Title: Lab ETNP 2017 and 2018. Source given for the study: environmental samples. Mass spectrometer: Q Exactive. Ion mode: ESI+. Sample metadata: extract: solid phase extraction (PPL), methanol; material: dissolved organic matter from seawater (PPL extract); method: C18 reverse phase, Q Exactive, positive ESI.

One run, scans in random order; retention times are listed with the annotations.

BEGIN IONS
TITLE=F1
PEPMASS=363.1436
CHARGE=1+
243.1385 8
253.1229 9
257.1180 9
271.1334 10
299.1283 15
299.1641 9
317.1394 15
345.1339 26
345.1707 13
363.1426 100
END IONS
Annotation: Composition C19H23O7+; not identified further. RT 305 s.
Fragment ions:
363.1426 C19H23O7+ precursor
345.1339 C19H21O6+ loss of H2O
317.1394 C18H21O5+ loss of CH2O2
299.1283 C18H19O4+ loss of CH2O2 + H2O
271.1334 C17H19O3+ loss of C2H4O4
257.1180 C16H17O3+ loss of C3H6O4
253.1229 C17H17O2+ loss of C2H6O5
243.1385 C16H19O2+ loss of C3H4O5

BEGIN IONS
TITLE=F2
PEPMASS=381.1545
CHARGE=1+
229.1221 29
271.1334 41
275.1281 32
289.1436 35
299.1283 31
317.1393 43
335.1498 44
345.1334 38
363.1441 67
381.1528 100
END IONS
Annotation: Composition C19H25O8+; not identified further. RT 312 s.
Fragment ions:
381.1528 C19H25O8+ precursor
363.1441 C19H23O7+ loss of H2O
345.1334 C19H21O6+ loss of 2 H2O
335.1498 C18H23O6+ loss of CH2O2
317.1393 C18H21O5+ loss of CH2O2 + H2O
299.1283 C18H19O4+ loss of CH6O4
289.1436 C17H21O4+ loss of C2H4O4
275.1281 C16H19O4+ loss of C3H6O4
271.1334 C17H19O3+ loss of C2H6O5
229.1221 C15H17O2+ loss of C4H8O6

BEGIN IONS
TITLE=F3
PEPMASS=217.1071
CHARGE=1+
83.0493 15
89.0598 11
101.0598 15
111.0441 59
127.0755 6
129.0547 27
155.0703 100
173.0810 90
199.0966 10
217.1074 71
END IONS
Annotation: Composition C10H17O5+; not identified further. RT 280 s.
Fragment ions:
217.1074 C10H17O5+ precursor
199.0966 C10H15O4+ loss of H2O
173.0810 C8H13O4+ loss of C2H4O
155.0703 C8H11O3+ loss of C2H6O2
129.0547 C6H9O3+ loss of C4H8O2
127.0755 C7H11O2+ loss of C3H6O3
111.0441 C6H7O2+ loss of C4H10O3
101.0598 C5H9O2+ loss of C5H8O3
89.0598 C4H9O2+ loss of C6H8O3
83.0493 C5H7O+ loss of C5H10O4

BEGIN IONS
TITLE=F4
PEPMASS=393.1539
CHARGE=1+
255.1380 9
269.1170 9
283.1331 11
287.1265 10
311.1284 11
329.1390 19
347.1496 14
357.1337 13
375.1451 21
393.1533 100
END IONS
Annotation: Likely formula C20H24O8 ([M+H]+, ion C20H25O8+). RT 292 s.
Fragment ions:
393.1533 C20H25O8+ precursor
375.1451 C20H23O7+ loss of H2O
357.1337 C20H21O6+ loss of 2 H2O
347.1496 C19H23O6+ loss of CH2O2
329.1390 C19H21O5+ loss of CH2O2 + H2O
311.1284 C19H19O4+ loss of CH6O4
283.1331 C18H19O3+ loss of C2H6O5
269.1170 C17H17O3+ loss of C3H8O5
255.1380 C17H19O2+ loss of C3H6O6

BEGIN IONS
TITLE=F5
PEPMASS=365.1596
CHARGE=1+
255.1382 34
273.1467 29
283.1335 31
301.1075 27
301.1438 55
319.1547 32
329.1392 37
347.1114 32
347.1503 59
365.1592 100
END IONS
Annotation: Likely formula C19H24O7 ([M+H]+, ion C19H25O7+). RT 293 s.
Fragment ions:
365.1592 C19H25O7+ precursor
347.1503 C19H23O6+ loss of H2O
329.1392 C19H21O5+ loss of 2 H2O
319.1547 C18H23O5+ loss of CH2O2
301.1438 C18H21O4+ loss of CH2O2 + H2O
301.1075 C17H17O5+ loss of C2H8O2
283.1335 C18H19O3+ loss of CH6O4
255.1382 C17H19O2+ loss of C2H6O5

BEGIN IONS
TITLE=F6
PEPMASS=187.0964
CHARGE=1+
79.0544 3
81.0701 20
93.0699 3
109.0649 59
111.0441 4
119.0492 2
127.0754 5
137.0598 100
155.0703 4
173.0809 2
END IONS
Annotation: Composition C9H15O4+; not identified further. RT 280 s.
Fragment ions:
137.0598 C8H9O2+ loss of CH6O2
127.0754 C7H11O2+ loss of C2H4O2
111.0441 C6H7O2+ loss of C3H8O2
109.0649 C7H9O+ loss of C2H6O3
81.0701 C6H9+ loss of C3H6O4

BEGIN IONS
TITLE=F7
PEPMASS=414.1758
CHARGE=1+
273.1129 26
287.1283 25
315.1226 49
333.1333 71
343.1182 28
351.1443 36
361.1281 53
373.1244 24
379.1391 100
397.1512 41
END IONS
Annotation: Likely formula C19H24O9 ([M+NH4]+, ion C19H28NO9+). RT 268 s.
Fragment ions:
379.1391 C19H23O8+ loss of H2O + NH3
361.1281 C19H21O7+ loss of 2 H2O + NH3
351.1443 C18H23O7+ loss of CH5NO2
343.1182 C19H19O6+ loss of H9NO3
333.1333 C18H21O6+ loss of CH7NO3
315.1226 C18H19O5+ loss of CH9NO4
287.1283 C17H19O4+ loss of C2H9NO5
273.1129 C16H17O4+ loss of C3H11NO5

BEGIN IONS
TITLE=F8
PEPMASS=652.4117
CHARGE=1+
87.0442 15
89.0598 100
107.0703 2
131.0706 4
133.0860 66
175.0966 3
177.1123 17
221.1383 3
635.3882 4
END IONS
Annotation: C28H58O15, [M+NH4]+: HO-PEG14-OH or an isomer (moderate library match). OCCOCCOCCOCCOCCOCCOCCOCCOCCOCCOCCOCCOCCOCCO. RT 286 s.
Fragment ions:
221.1383 C10H21O5+
177.1123 C8H17O4+
175.0966 C8H15O4+
133.0860 C6H13O3+
131.0706 C6H11O3+
89.0598 C4H9O2+
87.0442 C4H7O2+

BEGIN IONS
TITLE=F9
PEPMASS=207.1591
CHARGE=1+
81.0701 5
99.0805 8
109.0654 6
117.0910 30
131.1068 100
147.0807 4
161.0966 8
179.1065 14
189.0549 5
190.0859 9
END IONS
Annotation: Likely formula C10H22O4 ([M+H]+, ion C10H23O4+). Likely class: Organooxygen compounds. RT 272 s.
Fragment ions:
131.1068 C7H15O2+ loss of C3H8O2
117.0910 C6H13O2+ loss of C4H10O2
109.0654 C7H9O+ loss of C3H14O3
99.0805 C6H11O+ loss of C4H12O3
81.0701 C6H9+ loss of C4H14O4

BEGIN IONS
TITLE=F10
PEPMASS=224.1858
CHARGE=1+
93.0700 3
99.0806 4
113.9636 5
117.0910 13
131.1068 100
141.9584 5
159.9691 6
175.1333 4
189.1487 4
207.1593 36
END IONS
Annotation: Likely formula C10H22O4 ([M+NH4]+, ion C10H26NO4+). Likely class: Organooxygen compounds. RT 275 s.
Candidates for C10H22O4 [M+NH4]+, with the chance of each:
COCC(C)OCC(C)OCC(C)O (14%)
3-[3-(3-methoxypropoxy)propoxy]propan-1-ol, COCCCOCCCOCCCO (5%)
something else (81%)
Fragment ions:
207.1593 C10H23O4+ loss of NH3
189.1487 C10H21O3+ loss of H2O + NH3
131.1068 C7H15O2+ loss of C3H11NO2
117.0910 C6H13O2+ loss of C4H13NO2

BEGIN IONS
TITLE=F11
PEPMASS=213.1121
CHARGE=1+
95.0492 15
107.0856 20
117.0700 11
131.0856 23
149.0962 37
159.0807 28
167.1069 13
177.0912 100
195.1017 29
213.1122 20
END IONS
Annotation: Likely formula C11H16O4 ([M+H]+, ion C11H17O4+). RT 280 s.
Fragment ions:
213.1122 C11H17O4+ precursor
195.1017 C11H15O3+ loss of H2O
177.0912 C11H13O2+ loss of 2 H2O
167.1069 C10H15O2+ loss of CH2O2
159.0807 C11H11O+ loss of 3 H2O
149.0962 C10H13O+ loss of CH2O2 + H2O
131.0856 C10H11+ loss of CH6O4
117.0700 C9H9+ loss of C2H8O4
107.0856 C8H11+ loss of C3H6O4
95.0492 C6H7O+ loss of C5H10O3

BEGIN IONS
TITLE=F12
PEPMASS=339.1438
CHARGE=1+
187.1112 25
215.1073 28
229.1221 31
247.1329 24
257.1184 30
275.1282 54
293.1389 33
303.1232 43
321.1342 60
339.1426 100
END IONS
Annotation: Likely formula C17H22O7 ([M+H]+, ion C17H23O7+). RT 292 s.
Fragment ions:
339.1426 C17H23O7+ precursor
321.1342 C17H21O6+ loss of H2O
303.1232 C17H19O5+ loss of 2 H2O
293.1389 C16H21O5+ loss of CH2O2
275.1282 C16H19O4+ loss of CH2O2 + H2O
257.1184 C16H17O3+ loss of CH6O4
247.1329 C15H19O3+ loss of C2H4O4
229.1221 C15H17O2+ loss of C2H6O5
215.1073 C14H15O2+ loss of C3H8O5
187.1112 C13H15O+ loss of C4H8O6

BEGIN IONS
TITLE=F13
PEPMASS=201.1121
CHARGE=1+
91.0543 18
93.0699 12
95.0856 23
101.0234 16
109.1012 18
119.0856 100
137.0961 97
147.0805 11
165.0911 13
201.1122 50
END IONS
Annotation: Composition C10H17O4+; not identified further. RT 299 s.
Fragment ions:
201.1122 C10H17O4+ precursor
165.0911 C10H13O2+ loss of 2 H2O
147.0805 C10H11O+ loss of 3 H2O
137.0961 C9H13O+ loss of CH2O2 + H2O
119.0856 C9H11+ loss of CH6O4
109.1012 C8H13+ loss of C2H4O4
101.0234 C4H5O3+ loss of C6H12O
95.0856 C7H11+ loss of C3H6O4
93.0699 C7H9+ loss of C3H8O4
91.0543 C7H7+ loss of C3H10O4

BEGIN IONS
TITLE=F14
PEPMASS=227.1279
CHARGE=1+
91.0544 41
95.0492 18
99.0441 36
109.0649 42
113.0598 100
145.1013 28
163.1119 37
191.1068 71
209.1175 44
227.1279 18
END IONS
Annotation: Composition C12H19O4+; not identified further. RT 302 s.
Fragment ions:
227.1279 C12H19O4+ precursor
209.1175 C12H17O3+ loss of H2O
191.1068 C12H15O2+ loss of 2 H2O
163.1119 C11H15O+ loss of CH2O2 + H2O
145.1013 C11H13+ loss of CH6O4
113.0598 C6H9O2+ loss of C6H10O2
109.0649 C7H9O+ loss of C5H10O3
99.0441 C5H7O2+ loss of C7H12O2
95.0492 C6H7O+ loss of C6H12O3
91.0544 C7H7+ loss of C5H12O4

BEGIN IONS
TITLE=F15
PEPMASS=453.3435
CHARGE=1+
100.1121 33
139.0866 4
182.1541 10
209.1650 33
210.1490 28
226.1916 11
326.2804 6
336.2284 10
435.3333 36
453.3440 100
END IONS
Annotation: Composition C24H45N4O4+; not identified further. Likely class: Lactams. RT 283 s.
Fragment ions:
453.3440 C24H45N4O4+ precursor
435.3333 C24H43N4O3+ loss of H2O
336.2284 C18H30N3O3+ loss of C6H15NO
326.2804 C18H36N3O2+ loss of C6H9NO2
226.1916 C12H24N3O+
210.1490 C12H20NO2+
209.1650 C12H21N2O+
182.1541 C11H20NO+
139.0866 C7H11N2O+
100.1121 C6H14N+

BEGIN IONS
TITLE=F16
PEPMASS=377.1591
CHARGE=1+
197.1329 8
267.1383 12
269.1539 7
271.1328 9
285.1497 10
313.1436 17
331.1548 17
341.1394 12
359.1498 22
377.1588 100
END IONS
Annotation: Likely formula C20H24O7 ([M+H]+, ion C20H25O7+). RT 311 s.
Candidates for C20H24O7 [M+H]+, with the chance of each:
Ailanthone, C=C1C(O)C2(O)OCC34C(CC5C(C)=CC(=O)C(O)C5(C)C23)OC(=O)CC14 (7%)
CC1C(=O)OC2CC34C5CC(C(C)(C)C)C36CC(=O)OC6OC4(C(=O)O5)C21 (5%)
Shinjudilactone, CC1=CC(=O)C(O)C2(C)C1CC1OC(=O)CC3C(C)C4(O)C(=O)OCC13C42 (5%)
something else (83%)
Fragment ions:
377.1588 C20H25O7+ precursor
359.1498 C20H23O6+ loss of H2O
341.1394 C20H21O5+ loss of 2 H2O
331.1548 C19H23O5+ loss of CH2O2
313.1436 C19H21O4+ loss of CH2O2 + H2O
285.1497 C18H21O3+ loss of C2H4O4
271.1328 C17H19O3+ loss of C3H6O4
269.1539 C18H21O2+ loss of C2H4O5
267.1383 C18H19O2+ loss of C2H6O5
197.1329 C15H17+ loss of C5H8O7

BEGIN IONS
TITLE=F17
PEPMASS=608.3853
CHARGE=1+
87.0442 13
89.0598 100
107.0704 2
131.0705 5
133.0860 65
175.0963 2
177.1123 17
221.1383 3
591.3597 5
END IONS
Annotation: Level 3: C26H54O14 | [M+NH4]+ | HO-PEG13-OH or isomer | OCCOCCOCCOCCOCCOCCOCCOCCOCCOCCOCCOCCOCCO. RT 277 s.
Fragment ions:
221.1383 C10H21O5+
177.1123 C8H17O4+
133.0860 C6H13O3+
89.0598 C4H9O2+
87.0442 C4H7O2+

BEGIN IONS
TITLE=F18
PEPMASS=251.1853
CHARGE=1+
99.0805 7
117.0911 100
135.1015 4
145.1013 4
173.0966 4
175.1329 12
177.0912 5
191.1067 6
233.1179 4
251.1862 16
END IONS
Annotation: Likely formula C12H26O5 ([M+H]+, ion C12H27O5+). Likely class: Organooxygen compounds. RT 278 s.
Fragment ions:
251.1862 C12H27O5+ precursor
175.1329 C9H19O3+ loss of C3H8O2
117.0911 C6H13O2+ loss of C6H14O3
99.0805 C6H11O+ loss of C6H16O4

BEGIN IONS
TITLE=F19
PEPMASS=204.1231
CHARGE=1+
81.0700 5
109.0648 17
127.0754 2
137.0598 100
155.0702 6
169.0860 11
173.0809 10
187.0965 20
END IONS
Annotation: Composition C9H18NO4+; not identified further. RT 281 s.
Fragment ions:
187.0965 C9H15O4+ loss of NH3
173.0809 C8H13O4+ loss of CH5N
169.0860 C9H13O3+ loss of H2O + NH3
155.0702 C8H11O3+ loss of CH7NO
137.0598 C8H9O2+ loss of CH9NO2
109.0648 C7H9O+ loss of C2H9NO3
81.0700 C6H9+ loss of C3H9NO4

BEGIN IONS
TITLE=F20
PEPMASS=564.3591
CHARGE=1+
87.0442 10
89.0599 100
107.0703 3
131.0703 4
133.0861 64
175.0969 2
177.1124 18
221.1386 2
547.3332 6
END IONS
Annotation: dodecaethylene glycol, C24H50O13, [M+NH4]+, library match (level 2). SMILES OCCOCCOCCOCCOCCOCCOCCOCCOCCOCCOCCOCCO. RT 269 s.
Fragment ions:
547.3332 C24H51O13+ loss of NH3
221.1386 C10H21O5+
177.1124 C8H17O4+
175.0969 C8H15O4+
133.0861 C6H13O3+
131.0703 C6H11O3+
89.0599 C4H9O2+
87.0442 C4H7O2+

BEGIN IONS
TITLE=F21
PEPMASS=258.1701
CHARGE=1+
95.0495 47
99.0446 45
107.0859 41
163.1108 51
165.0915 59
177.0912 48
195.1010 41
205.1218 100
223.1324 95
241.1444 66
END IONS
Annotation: Composition C13H24NO4+; not identified further. RT 278 s.
Candidates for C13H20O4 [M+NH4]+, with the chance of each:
9-hydroxy-3-methyl-8-oxo-dodec-trans-6-en-4-olide, CCCC(O)C(=O)C=CCC1OC(=O)CC1C (11%)
CC12CCC(O)C(CCC(=O)O)C1CCC2=O (9%)
6,7-dimethyl-7-(2-oxopropyl)-1,4-dioxaspiro[4.5]decan-8-one, CC(=O)CC1(C)C(=O)CCC2(OCCO2)C1C (7%)
something else (73%)
Fragment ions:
241.1444 C13H21O4+ loss of NH3
223.1324 C13H19O3+ loss of H2O + NH3
205.1218 C13H17O2+ loss of 2 H2O + NH3
195.1010 C11H15O3+ loss of C2H9NO
177.0912 C11H13O2+ loss of C2H11NO2
165.0915 C10H13O2+ loss of C3H11NO2
107.0859 C8H11+ loss of C5H13NO4
99.0446 C5H7O2+ loss of C8H17NO2
95.0495 C6H7O+ loss of C7H17NO3

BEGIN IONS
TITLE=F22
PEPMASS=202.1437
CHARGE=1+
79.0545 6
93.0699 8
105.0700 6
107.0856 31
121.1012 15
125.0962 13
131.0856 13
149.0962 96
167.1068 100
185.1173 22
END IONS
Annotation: Likely formula C10H16O3 ([M+NH4]+, ion C10H20NO3+). Likely class: Lactones. RT 295 s.
Candidates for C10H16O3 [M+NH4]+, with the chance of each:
CC(=O)CCCCC1CCC(=O)O1 (in silico) (17%)
CC(=O)CCC1CC(=O)OC1(C)C (3%)
6,6-dimethyl-5-(2-oxopropyl)oxan-2-one, CC(=O)CC1CCC(=O)OC1(C)C (3%)
something else (77%)
Fragment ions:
185.1173 C10H17O3+ loss of NH3
167.1068 C10H15O2+ loss of H2O + NH3
149.0962 C10H13O+ loss of 2 H2O + NH3
131.0856 C10H11+ loss of H9NO3
125.0962 C8H13O+ loss of C2H7NO2
121.1012 C9H13+ loss of CH7NO3
107.0856 C8H11+ loss of C2H9NO3
105.0700 C8H9+ loss of C2H11NO3
93.0699 C7H9+ loss of C3H11NO3
79.0545 C6H7+ loss of C4H13NO3

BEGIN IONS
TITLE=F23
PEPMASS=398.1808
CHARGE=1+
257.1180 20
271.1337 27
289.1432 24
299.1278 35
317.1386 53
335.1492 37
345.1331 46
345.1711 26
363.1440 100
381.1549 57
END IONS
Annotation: Likely formula C19H24O8 ([M+NH4]+, ion C19H28NO8+). RT 312 s.
Fragment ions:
381.1549 C19H25O8+ loss of NH3
363.1440 C19H23O7+ loss of H2O + NH3
345.1331 C19H21O6+ loss of 2 H2O + NH3
335.1492 C18H23O6+ loss of CH5NO2
317.1386 C18H21O5+ loss of CH7NO3
299.1278 C18H19O4+ loss of CH9NO4
289.1432 C17H21O4+ loss of C2H7NO4
271.1337 C17H19O3+ loss of C2H9NO5
257.1180 C16H17O3+ loss of C3H11NO5

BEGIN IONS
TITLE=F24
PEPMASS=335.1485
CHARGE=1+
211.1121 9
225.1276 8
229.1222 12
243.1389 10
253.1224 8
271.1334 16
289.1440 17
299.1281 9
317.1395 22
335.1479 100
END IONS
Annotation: Composition C18H23O6+; not identified further. RT 312 s.
Fragment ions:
335.1479 C18H23O6+ precursor
317.1395 C18H21O5+ loss of H2O
299.1281 C18H19O4+ loss of 2 H2O
289.1440 C17H21O4+ loss of CH2O2
271.1334 C17H19O3+ loss of CH2O2 + H2O
253.1224 C17H17O2+ loss of CH6O4
243.1389 C16H19O2+ loss of C2H4O4
229.1222 C15H17O2+ loss of C3H6O4
225.1276 C16H17O+ loss of C2H6O5
211.1121 C15H15O+ loss of C3H8O5

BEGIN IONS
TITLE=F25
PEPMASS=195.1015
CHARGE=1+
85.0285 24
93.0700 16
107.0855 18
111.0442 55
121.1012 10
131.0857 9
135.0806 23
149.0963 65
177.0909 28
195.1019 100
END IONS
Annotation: Composition C11H15O3+; not identified further. RT 273 s.
Fragment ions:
195.1019 C11H15O3+ precursor
177.0909 C11H13O2+ loss of H2O
149.0963 C10H13O+ loss of CH2O2
135.0806 C9H11O+ loss of C2H4O2
131.0857 C10H11+ loss of CH2O2 + H2O
121.1012 C9H13+ loss of C2H2O3
111.0442 C6H7O2+ loss of C5H8O
107.0855 C8H11+ loss of C3H4O3
93.0700 C7H9+ loss of C4H6O3
85.0285 C4H5O2+ loss of C7H10O

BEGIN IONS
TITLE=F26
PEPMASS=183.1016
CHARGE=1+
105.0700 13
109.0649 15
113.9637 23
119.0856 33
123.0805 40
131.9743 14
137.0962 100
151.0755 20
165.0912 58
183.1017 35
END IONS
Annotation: Composition C10H15O3+; not identified further. RT 285 s.
Fragment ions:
183.1017 C10H15O3+ precursor
165.0912 C10H13O2+ loss of H2O
151.0755 C9H11O2+ loss of CH4O
137.0962 C9H13O+ loss of CH2O2
123.0805 C8H11O+ loss of C2H4O2
119.0856 C9H11+ loss of CH2O2 + H2O
109.0649 C7H9O+ loss of C3H6O2
105.0700 C8H9+ loss of C2H6O3
